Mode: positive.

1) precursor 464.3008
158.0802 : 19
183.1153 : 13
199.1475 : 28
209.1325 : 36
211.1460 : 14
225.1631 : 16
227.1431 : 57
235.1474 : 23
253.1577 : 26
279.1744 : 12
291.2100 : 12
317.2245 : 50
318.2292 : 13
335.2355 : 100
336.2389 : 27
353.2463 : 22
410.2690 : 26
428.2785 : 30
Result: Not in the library, but it fragments like glycocholic acid (CC(CCC(=O)NCC(=O)O)C1CCC2C3C(O)CC4CC(O)CCC4(C)C3CC(O)C12C) offset by -2.0157 = -H2. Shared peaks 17, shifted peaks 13. Formula C26H41NO6, [M+H]+. The scaffold is a hypothesis. tR 378 s.
Peak formulas, by exact mass: 158.0802: C7H12NO3+; 183.1153: C14H15+; 199.1475: C15H19+; 209.1325: C16H17+; 225.1631: C17H21+; 227.1431: C16H19O+; 235.1474: C18H19+; 253.1577: C18H21O+; 317.2245: C24H29+; 335.2355: C24H31O+; 353.2463: C24H33O2+; 410.2690: C26H36NO3+; 428.2785: C26H38NO4+

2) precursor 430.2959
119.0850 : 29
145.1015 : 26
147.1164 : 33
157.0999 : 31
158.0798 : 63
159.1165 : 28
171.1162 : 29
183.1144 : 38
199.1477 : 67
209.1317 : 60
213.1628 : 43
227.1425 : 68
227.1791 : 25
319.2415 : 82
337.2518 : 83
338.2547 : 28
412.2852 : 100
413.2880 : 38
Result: The ion is C26H40NO4+. Class: Steroids and steroid derivatives. Confidence 1.00. tR 383 s.
Peak formulas, by exact mass: 119.0850: C9H11+; 145.1015: C11H13+; 147.1164: C11H15+; 157.0999: C12H13+; 158.0798: C7H12NO3+; 159.1165: C12H15+; 171.1162: C13H15+; 199.1477: C15H19+; 209.1317: C16H17+; 213.1628: C16H21+; 227.1425: C16H19O+; 227.1791: C17H23+; 319.2415: C24H31+; 337.2518: C24H33O+; 412.2852: C26H38NO3+

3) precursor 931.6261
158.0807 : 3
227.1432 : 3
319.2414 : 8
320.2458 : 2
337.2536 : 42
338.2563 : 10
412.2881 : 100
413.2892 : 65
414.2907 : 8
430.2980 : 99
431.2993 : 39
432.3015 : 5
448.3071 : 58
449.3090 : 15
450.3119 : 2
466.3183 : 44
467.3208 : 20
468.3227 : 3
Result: The ion is C52H87N2O12+. Class: Steroids and steroid derivatives. Confidence 1.00. tR 383 s.
Peak formulas, by exact mass: 319.2414: C24H31+; 337.2536: C24H33O+; 412.2881: C19H42NO8+; 413.2892: C23H41O6+; 430.2980: C29H38N2O+•

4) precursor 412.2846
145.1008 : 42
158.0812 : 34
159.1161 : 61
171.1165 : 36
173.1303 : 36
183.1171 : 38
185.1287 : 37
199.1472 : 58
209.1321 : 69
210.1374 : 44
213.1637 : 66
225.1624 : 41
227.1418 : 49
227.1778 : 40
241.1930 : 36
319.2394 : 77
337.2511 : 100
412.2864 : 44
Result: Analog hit: glycocholic acid | CC(CCC(=O)NCC(=O)O)C1CCC2C3C(O)CC4CC(O)CCC4(C)C3CC(O)C12C | [M+H-2H2O]+ | delta -18.0106 | -H2O. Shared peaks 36, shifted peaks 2. That gives C26H38NO3+. The link is tentative. Co-elutes with scan 2, which gives this ion as a fragment: possibly formed in the source. tR 383 s.
Peak formulas, by exact mass: 145.1008: C11H13+; 158.0812: C7H12NO3+; 159.1161: C12H15+; 171.1165: C13H15+; 183.1171: C14H15+; 199.1472: C15H19+; 209.1321: C16H17+; 213.1637: C16H21+; 225.1624: C17H21+; 227.1418: C16H19O+; 227.1778: C17H23+; 241.1930: C18H25+; 319.2394: C24H31+; 337.2511: C24H33O+; 412.2864: precursor

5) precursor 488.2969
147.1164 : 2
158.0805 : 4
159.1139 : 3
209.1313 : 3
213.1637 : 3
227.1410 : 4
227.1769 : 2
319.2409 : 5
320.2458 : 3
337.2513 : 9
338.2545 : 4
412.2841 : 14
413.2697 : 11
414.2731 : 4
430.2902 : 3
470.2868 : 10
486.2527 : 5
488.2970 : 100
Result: The ion is C26H43NNaO6+. Class: Steroids and steroid derivatives. Confidence 1.00. tR 386 s.
Peak formulas, by exact mass: 147.1164: C11H15+; 158.0805: C7H12NO3+; 209.1313: C16H17+; 213.1637: C16H21+; 413.2697: C26H37O4+; 430.2902: C24H41NNaO4+; 470.2868: C26H41NNaO5+; 488.2970: precursor

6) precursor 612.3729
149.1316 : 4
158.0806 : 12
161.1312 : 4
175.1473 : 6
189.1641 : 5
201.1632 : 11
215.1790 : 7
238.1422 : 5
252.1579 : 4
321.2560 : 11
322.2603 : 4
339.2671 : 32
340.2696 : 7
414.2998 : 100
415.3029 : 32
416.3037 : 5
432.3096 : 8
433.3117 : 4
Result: Ion C32H54NO10+, likely [M+H]+ of C32H53NO10; structure open. Class: Steroids and steroid derivatives. Confidence 0.95. tR 391 s.
Possible structures for C32H53NO10 [M+H]+ (probability): CC(CCC(=O)NCC(=O)O)C1CCC2C3C(O)CC4CC(OC5OC(CO)C(O)C(O)C5O)CCC4(C)C3CCC12C (in silico): 11%; CC(CCC(=O)NCC(=O)O)C1CCC2C3CCC4CC(OC5OC(CO)C(O)C(O)C5O)CCC4(C)C3CC(O)C12C: 6%; none of these: 83%
Peak formulas, by exact mass: 149.1316: C11H17+; 158.0806: C7H12NO3+; 161.1312: C12H17+; 175.1473: C13H19+; 189.1641: C14H21+; 201.1632: C15H21+; 215.1790: C16H23+; 238.1422: C13H20NO3+; 252.1579: C14H22NO3+; 321.2560: C24H33+; 339.2671: C24H35O+; 414.2998: C26H40NO3+; 432.3096: C26H42NO4+

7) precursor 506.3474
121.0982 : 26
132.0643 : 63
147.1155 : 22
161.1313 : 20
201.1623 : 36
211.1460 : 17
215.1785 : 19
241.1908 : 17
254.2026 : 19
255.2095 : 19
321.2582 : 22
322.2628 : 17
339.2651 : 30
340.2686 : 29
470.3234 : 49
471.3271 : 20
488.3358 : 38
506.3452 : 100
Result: The ion is C29H48NO6+. Class: Steroids and steroid derivatives. Confidence 0.96. tR 420 s.
Possible structures for C29H47NO6 [M+H]+ (probability): CC(CCC(=O)N1CC(O)CC1C(=O)O)C1CCC2C3C(O)CC4CC(O)CCC4(C)C3CCC12C: 22%; none of these: 78%
Peak formulas, by exact mass: 132.0643: C5H10NO3+; 147.1155: C11H15+; 161.1313: C12H17+; 201.1623: C15H21+; 215.1785: C16H23+; 254.2026: C19H26+•; 255.2095: C19H27+; 322.2628: C24H34+•; 339.2651: C24H35O+; 470.3234: C29H44NO4+; 488.3358: C29H46NO5+; 506.3452: precursor

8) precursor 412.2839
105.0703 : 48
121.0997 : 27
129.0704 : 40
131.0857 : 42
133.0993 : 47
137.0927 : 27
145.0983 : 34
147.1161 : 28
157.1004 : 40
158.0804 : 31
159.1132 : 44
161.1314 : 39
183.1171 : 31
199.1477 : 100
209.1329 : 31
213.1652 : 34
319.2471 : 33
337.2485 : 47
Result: The ion is C26H38NO3+. May be an in-source fragment. Confidence 0.97. tR 428 s.
Peak formulas, by exact mass: 105.0703: C8H9+; 129.0704: C10H9+; 131.0857: C10H11+; 147.1161: C11H15+; 157.1004: C12H13+; 158.0804: C7H12NO3+; 161.1314: C12H17+; 183.1171: C14H15+; 199.1477: C15H19+; 209.1329: C16H17+

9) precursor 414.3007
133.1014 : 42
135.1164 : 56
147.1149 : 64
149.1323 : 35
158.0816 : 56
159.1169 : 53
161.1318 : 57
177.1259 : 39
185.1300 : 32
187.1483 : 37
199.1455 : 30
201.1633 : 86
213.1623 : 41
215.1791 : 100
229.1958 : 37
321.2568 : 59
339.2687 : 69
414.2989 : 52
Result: The ion is C26H40NO3+. Class: Steroids and steroid derivatives. May be an in-source fragment. Confidence 1.00. tR 433 s.
Peak formulas, by exact mass: 133.1014: C10H13+; 135.1164: C10H15+; 149.1323: C11H17+; 158.0816: C7H12NO3+; 159.1169: C12H15+; 161.1318: C12H17+; 177.1259: C12H17O+; 187.1483: C14H19+; 201.1633: C15H21+; 213.1623: C16H21+; 215.1791: C16H23+; 229.1958: C17H25+; 321.2568: C24H33+; 339.2687: C24H35O+; 414.2989: precursor

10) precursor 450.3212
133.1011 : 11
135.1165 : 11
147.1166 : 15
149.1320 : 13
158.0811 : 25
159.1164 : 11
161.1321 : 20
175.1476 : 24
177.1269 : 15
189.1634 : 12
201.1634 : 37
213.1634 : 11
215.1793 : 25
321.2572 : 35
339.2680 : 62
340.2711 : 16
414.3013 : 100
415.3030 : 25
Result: The ion is C26H44NO5+. Class: Steroids and steroid derivatives. May be an in-source fragment. Confidence 1.00. tR 433 s.
Peak formulas, by exact mass: 133.1011: C10H13+; 135.1165: C10H15+; 147.1166: C11H15+; 149.1320: C11H17+; 158.0811: C7H12NO3+; 159.1164: C12H15+; 161.1321: C12H17+; 175.1476: C13H19+; 177.1269: C12H17O+; 189.1634: C14H21+; 201.1634: C15H21+; 213.1634: C16H21+; 215.1793: C16H23+; 321.2572: C24H33+; 339.2680: C24H35O+; 414.3013: C26H40NO3+

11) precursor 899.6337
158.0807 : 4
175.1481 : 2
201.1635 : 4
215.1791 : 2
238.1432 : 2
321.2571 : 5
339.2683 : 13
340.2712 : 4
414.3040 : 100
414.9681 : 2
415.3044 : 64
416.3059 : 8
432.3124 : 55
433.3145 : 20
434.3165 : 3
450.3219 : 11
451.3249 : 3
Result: The ion is C52H87N2O10+. Class: Steroids and steroid derivatives. Confidence 1.00. tR 434 s.
Peak formulas, by exact mass: 158.0807: C7H12NO3+; 321.2571: C24H33+; 339.2683: C24H35O+; 414.3040: C29H38N2+•; 415.3044: C23H43O6+; 450.3219: C26H44NO5+

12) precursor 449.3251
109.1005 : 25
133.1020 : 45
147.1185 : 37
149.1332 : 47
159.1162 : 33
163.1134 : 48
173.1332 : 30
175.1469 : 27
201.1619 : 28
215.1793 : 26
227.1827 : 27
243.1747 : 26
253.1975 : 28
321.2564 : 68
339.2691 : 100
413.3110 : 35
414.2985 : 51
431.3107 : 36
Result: The ion is C27H45O5+. Confidence 0.94. tR 462 s.
Peak formulas, by exact mass: 109.1005: C8H13+; 133.1020: C10H13+; 149.1332: C11H17+; 159.1162: C12H15+; 173.1332: C13H17+; 175.1469: C13H19+; 201.1619: C15H21+; 215.1793: C16H23+; 243.1747: C17H23O+; 321.2564: C24H33+; 339.2691: C24H35O+

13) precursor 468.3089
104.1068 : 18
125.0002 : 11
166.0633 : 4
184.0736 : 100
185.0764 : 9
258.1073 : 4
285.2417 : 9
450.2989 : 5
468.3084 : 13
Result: LPC 14:0, C22H46NO7P, [M+H]+; lysophosphatidylcholine by its class-specific fragments. tR 491 s.
Peak formulas, by exact mass: 104.1068: C5H14NO+; 125.0002: C2H6O4P+; 184.0736: C5H15NO4P+; 285.2417: C17H33O3+; 450.2989: C22H45NO6P+; 468.3084: precursor

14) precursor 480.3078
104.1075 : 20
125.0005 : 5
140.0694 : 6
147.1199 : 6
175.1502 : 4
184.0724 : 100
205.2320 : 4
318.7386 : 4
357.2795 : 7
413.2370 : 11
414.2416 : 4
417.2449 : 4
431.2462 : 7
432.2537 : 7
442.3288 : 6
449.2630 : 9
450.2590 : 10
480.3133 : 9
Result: Fragments are those of a lysophosphatidylcholine. Mass fits LPC 15:1, C23H46NO7P, as [M+H]+. tR 491 s.
Peak formulas, by exact mass: 104.1075: C5H14NO+; 125.0005: C2H6O4P+; 140.0694: C7H10NO2+; 184.0724: C5H15NO4P+; 449.2630: C22H42O7P+; 450.2590: C21H41NO7P+

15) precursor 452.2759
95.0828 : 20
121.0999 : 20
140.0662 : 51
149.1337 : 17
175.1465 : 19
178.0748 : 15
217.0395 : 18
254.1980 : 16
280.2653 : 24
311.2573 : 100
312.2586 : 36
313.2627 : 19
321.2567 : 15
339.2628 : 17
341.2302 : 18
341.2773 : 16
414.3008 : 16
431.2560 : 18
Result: Fragments are those of a lysophosphatidylethanolamine. Mass fits LPE 16:1, C21H42NO7P, as [M+H]+. tR 505 s.
Peak formulas, by exact mass: 121.0999: C9H13+; 175.1465: C13H19+; 311.2573: C19H35O3+; 339.2628: C17H40O4P+

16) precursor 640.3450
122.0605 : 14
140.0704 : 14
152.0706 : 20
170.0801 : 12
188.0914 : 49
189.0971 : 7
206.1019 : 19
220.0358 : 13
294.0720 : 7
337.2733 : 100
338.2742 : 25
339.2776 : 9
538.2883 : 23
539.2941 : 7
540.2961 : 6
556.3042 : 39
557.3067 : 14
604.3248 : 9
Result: Ion C29H55NO12P+, likely [M+H]+ of C29H54NO12P; structure open. Class: Glycerophospholipids. Confidence 0.97. tR 511 s.
Possible structures for C29H54NO12P [M+H]+ (probability): CCCCCC=CCC=CCCCCCCCC(=O)OCC(O)COP(=O)(O)OCCNCC1(O)OCC(O)C(O)C1O: 44%; CCCCCC=CCC=CCCCCCCCC(=O)OC(CO)COP(=O)(O)OCCNCC1(O)OCC(O)C(O)C1O: 27%; Hexosyl LPE 18:2, CCCCCC=CCC=CCCCCCCCC(=O)OC(CO)COP(=O)(O)OCCNC1OC(CO)C(O)C(O)C1O: 6%; none of these: 23%
Peak formulas, by exact mass: 122.0605: C7H8NO+; 140.0704: C7H10NO2+; 152.0706: C8H10NO2+; 170.0801: C8H12NO3+; 188.0914: C8H14NO4+; 206.1019: C8H16NO5+; 220.0358: C7H11NO5P+; 294.0720: C10H17NO7P+; 337.2733: C21H37O3+; 540.2961: C24H47NO10P+; 556.3042: C28H47NO8P+; 604.3248: C29H51NO10P+

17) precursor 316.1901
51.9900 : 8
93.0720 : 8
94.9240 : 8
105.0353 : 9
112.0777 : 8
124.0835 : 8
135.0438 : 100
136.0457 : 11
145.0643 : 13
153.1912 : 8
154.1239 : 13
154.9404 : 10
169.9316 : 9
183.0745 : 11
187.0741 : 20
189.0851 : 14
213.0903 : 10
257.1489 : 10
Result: The ion is C19H26NO3+. Confidence 0.91. tR 516 s.
Peak formulas, by exact mass: 135.0438: C8H7O2+; 145.0643: C10H9O+; 187.0741: C12H11O2+; 213.0903: C14H13O2+

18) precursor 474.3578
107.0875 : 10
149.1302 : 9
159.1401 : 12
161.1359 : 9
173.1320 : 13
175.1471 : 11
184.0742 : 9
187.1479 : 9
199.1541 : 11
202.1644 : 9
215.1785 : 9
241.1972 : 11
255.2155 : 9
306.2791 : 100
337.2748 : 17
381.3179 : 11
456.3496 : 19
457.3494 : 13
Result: The ion is C29H48NO4+. Confidence 0.97. tR 520 s.
Peak formulas, by exact mass: 173.1320: C13H17+; 175.1471: C13H19+; 184.0742: C12H10NO+; 187.1479: C14H19+; 215.1785: C16H23+; 306.2791: C20H36NO+; 337.2748: C21H37O3+; 456.3496: C29H46NO3+

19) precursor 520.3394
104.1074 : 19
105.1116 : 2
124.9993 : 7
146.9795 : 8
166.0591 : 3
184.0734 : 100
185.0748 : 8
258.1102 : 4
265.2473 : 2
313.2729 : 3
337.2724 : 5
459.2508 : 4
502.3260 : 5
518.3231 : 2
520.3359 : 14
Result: The ion is C26H51NO7P+. Class: Glycerophospholipids. Confidence 1.00. tR 541 s.
Peak formulas, by exact mass: 104.1074: C5H14NO+; 124.9993: C2H6O4P+; 184.0734: C5H15NO4P+; 337.2724: C21H37O3+; 502.3260: C26H49NO6P+; 520.3359: precursor

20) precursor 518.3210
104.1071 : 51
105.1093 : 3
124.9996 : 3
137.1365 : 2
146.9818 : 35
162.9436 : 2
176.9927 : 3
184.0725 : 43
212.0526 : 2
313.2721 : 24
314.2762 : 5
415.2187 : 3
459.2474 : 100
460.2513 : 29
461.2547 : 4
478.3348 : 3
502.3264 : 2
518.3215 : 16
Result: The ion is C24H50NNaO7P+. Class: Glycerophospholipids. Confidence 1.00. tR 546 s.
Peak formulas, by exact mass: 104.1071: C5H14NO+; 146.9818: C2H5NaO4P+; 313.2721: C19H37O3+; 459.2474: C21H41NaO7P+; 518.3215: precursor

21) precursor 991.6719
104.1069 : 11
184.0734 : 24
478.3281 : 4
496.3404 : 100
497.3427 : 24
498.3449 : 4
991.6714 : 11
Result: The ion is C48H101N2O14P2+. Class: Glycerophospholipids. Confidence 0.98. tR 548 s.
Peak formulas, by exact mass: 104.1069: C5H14NO+; 184.0734: C5H15NO4P+; 991.6714: precursor

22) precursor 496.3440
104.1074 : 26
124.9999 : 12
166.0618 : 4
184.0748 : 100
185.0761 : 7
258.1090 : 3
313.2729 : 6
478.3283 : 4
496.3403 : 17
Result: The ion is C24H51NO7P+. Class: Glycerophospholipids. Confidence 0.99. tR 549 s.
Peak formulas, by exact mass: 104.1074: C5H14NO+; 124.9999: C2H6O4P+; 184.0748: C12H10NO+; 313.2729: C19H37O3+; 478.3283: C24H49NO6P+; 496.3403: precursor

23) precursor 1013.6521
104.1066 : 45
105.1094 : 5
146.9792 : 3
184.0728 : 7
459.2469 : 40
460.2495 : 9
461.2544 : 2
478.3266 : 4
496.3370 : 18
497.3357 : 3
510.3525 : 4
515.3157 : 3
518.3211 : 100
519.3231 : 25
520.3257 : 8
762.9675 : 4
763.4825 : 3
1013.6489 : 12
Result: The ion is C48H100N2NaO14P2+. Class: Glycerophospholipids. Confidence 0.99. tR 551 s.
Peak formulas, by exact mass: 104.1066: C5H14NO+; 1013.6489: precursor

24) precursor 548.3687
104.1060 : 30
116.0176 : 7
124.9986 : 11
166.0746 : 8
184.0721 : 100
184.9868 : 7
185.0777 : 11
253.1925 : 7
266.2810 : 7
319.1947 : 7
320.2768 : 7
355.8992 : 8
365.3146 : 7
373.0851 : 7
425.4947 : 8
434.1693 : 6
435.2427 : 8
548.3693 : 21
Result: lysophosphatidylcholine; LPC 20:2; C28H54NO7P; [M+H]+. Double-bond position and branching are not determined. tR 581 s.
Peak formulas, by exact mass: 104.1060: C5H14NO+; 124.9986: C2H6O4P+; 184.0721: C5H15NO4P+; 253.1925: C12H30O3P+; 320.2768: C17H38NO4+; 365.3146: C20H46O3P+; 548.3693: precursor

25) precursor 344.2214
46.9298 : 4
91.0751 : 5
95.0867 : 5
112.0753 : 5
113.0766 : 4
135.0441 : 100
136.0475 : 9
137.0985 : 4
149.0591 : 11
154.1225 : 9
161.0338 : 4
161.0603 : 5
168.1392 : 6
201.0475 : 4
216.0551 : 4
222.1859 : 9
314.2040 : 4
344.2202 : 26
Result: The ion is C21H30NO3+. Class: Benzodioxoles. Confidence 0.99. tR 586 s.
Peak formulas, by exact mass: 91.0751: C4H11O2+; 112.0753: C6H10NO+; 135.0441: C8H7O2+; 149.0591: C9H9O2+; 154.1225: C9H16NO+; 161.0603: C10H9O2+; 168.1392: C10H18NO+; 222.1859: C14H24NO+; 344.2202: precursor

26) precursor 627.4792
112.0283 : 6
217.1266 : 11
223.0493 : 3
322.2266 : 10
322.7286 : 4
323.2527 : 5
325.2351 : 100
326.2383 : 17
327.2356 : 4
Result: The ion is C34H68NaO8+. Class: Glycerolipids. Confidence 0.99. tR 609 s.
Peak formulas, by exact mass: 323.2527: C18H36NaO3+

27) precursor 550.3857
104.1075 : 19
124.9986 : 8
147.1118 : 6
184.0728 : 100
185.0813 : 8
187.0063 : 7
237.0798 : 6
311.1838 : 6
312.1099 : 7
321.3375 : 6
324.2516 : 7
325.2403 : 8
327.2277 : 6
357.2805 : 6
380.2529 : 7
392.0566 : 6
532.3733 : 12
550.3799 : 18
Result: Lipid: LPC 20:1 (C28H56NO7P, [M+H]+). tR 622 s.
Peak formulas, by exact mass: 104.1075: C5H14NO+; 124.9986: C2H6O4P+; 184.0728: C5H15NO4P+; 185.0813: C9H13O4+; 324.2516: C19H34NO3+; 327.2277: C15H36O5P+; 380.2529: C18H39NO5P+; 532.3733: C28H55NO6P+; 550.3799: precursor

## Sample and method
Organisms in the study include: Homo sapiens, Rattus norvegicus
Acquired on: maXis
Preparation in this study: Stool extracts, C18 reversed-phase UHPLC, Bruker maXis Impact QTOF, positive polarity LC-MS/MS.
Material: stool
Method: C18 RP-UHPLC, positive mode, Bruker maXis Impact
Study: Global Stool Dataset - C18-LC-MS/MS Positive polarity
Keywords: Stool
Accession: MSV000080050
